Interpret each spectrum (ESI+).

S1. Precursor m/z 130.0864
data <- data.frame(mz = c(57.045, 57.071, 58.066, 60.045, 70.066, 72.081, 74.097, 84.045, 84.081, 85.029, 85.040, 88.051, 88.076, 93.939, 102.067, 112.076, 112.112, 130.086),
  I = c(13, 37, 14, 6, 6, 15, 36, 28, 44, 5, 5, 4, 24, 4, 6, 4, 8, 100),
  assignment = c(NA, "C4H9+ loss of C2H3NO2", "C3H8N+ loss of C3H4O2", "C2H6NO+ loss of C4H6O", "C4H8N+ loss of C2H4O2", "C4H10N+ loss of C2H2O2", "C4H12N+ loss of C2O2", "C4H6NO+ loss of C2H6O", "C5H10N+ loss of CH2O2", "C4H5O2+ loss of C2H7N", NA, NA, "C4H10NO+ loss of C2H2O", NA, NA, "C6H10NO+ loss of H2O", NA, "C6H12NO2+ (precursor)"))
Likely formula C6H11NO2 ([M+H]+, ion C6H12NO2+). RT = 21 s Energy setting: 30.
Structure candidates for C6H11NO2 [M+H]+, most likely first: N-(2-methylpropyl)-2-oxoacetamide, CC(C)CNC(=O)C=O, p=0.06 | Pipecolic acid, O=C(O)C1CCCCN1, p=0.05 | something else, p=0.89

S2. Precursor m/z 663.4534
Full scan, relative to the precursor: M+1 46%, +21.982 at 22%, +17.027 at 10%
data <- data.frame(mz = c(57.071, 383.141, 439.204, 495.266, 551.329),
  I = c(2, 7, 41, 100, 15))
Unassigned. RT = 22 s Energy setting: 30.

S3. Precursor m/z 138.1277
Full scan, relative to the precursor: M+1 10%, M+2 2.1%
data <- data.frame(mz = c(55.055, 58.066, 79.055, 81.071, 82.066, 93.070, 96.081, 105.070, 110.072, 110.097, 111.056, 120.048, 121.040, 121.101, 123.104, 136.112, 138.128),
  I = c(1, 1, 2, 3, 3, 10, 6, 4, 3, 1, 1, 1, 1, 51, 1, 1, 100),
  assignment = c(NA, NA, "C6H7+ loss of C3H9N", "C6H9+ loss of C3H7N", "C5H8N+ loss of C4H8", "C7H9+ loss of C2H7N", "C6H10N+ loss of C3H6", NA, NA, NA, NA, NA, NA, "C9H13+ loss of NH3", NA, NA, "C9H16N+ (precursor)"))
Ion formula C9H16N+; adduct and structure open. RT = 22 s Energy setting: 30.

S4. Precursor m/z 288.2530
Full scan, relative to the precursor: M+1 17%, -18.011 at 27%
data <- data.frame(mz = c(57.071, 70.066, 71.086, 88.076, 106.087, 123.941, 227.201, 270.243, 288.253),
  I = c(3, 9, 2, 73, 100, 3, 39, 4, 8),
  assignment = c(NA, "C4H8N+", "C5H11+", "C4H10NO+", "C4H12NO2+", NA, "C14H27O2+ loss of C2H7NO", "C16H32NO2+ loss of H2O", "C16H34NO3+ (precursor)"))
Lauryl diethanolamide, C16H33NO3, [M+H]+, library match (level 2). SMILES CCCCCCCCCCCC(=O)N(CCO)CCO Chain, branch and double-bond positions are not determined. RT = 23 s Energy setting: 30.

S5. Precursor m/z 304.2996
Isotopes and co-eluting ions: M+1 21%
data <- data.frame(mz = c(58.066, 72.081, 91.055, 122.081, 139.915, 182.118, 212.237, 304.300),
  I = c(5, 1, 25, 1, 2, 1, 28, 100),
  assignment = c("C3H8N+", NA, "C7H7+", NA, NA, NA, "C14H30N+ loss of C7H8", "C21H38N+ (precursor)"))
[M]+ of C21H38N: Benzododecinium, CCCCCCCCCCCC[N+](C)(C)Cc1ccccc1, or an isomer much like it. Class: Benzene and substituted derivatives. RT = 24 s Energy setting: 30.
Structure candidates for C21H38N [M]+, most likely first: Benzododecinium, CCCCCCCCCCCC[N+](C)(C)Cc1ccccc1, p=0.48 | something else, p=0.52

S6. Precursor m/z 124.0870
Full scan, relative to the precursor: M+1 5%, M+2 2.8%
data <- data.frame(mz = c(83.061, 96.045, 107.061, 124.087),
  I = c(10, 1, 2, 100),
  assignment = c("C4H7N2+ loss of C2H3N", NA, "C6H7N2+ loss of NH3", "C6H10N3+ (precursor)"))
Ion formula C6H10N3+; adduct and structure open. RT = 26 s Energy setting: 30.

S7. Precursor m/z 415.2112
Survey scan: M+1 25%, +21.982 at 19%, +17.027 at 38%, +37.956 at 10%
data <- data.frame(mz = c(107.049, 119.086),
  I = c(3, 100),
  assignment = c(NA, "C9H11+"))
Ion formula C24H31O6+; adduct and structure open. RT = 26 s Energy setting: 30.
Structure candidates, most likely first: Schizandrin, COc1cc2c(c(OC)c1OC)-c1c(cc(OC)c(OC)c1OC)CC(C)(O)C(C)C2 as [M+H-H2O]+, p=0.30 | CCc1ccc(C2OC3COC(c4ccc(CC)cc4)OC3C(C(O)CO)O2)cc1 as [M+H]+, p=0.12 | Dimethyldibenzylidene sorbitol, Cc1ccc(C2OC3COC(c4ccc(C)c(C)c4)OC3C(C(O)CO)O2)cc1C as [M+H]+, p=0.06 | something else, p=0.52

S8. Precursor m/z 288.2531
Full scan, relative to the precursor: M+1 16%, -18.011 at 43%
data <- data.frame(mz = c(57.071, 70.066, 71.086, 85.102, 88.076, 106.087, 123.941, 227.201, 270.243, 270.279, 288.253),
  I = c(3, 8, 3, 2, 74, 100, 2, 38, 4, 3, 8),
  assignment = c(NA, "C4H8N+", "C5H11+", "C6H13+", "C4H10NO+", "C4H12NO2+", NA, "C14H27O2+ loss of C2H7NO", "C16H32NO2+ loss of H2O", NA, "C16H34NO3+ (precursor)"))
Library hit: Lauryl diethanolamide; C16H33NO3; [M+H]+; CCCCCCCCCCCC(=O)N(CCO)CCO. The spectrum does not place double bonds or branches. (Lipids and lipid-like molecules > Fatty Acyls). RT = 27 s Energy setting: 30.

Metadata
Organism: Mus musculus
Mass spectrometer: Thermo Q Exactive HF-X Orbitrap
Study design: Liver-specific Pptc7 knockout (AAV8-Cre in Pptc7-flox mice) was compared with control vector mice under fed or 18 h fasting conditions. The study profiles liver metabolites to explore metabolic changes from Pptc7 loss. All knockout samples are fasted and all wild-type samples are fed.
Sample: treatment: fed (control); material: Liver; extract: acetonitrile/methanol/water 4/4/2; method: HILIC positive mode; genotype: wild type
Project: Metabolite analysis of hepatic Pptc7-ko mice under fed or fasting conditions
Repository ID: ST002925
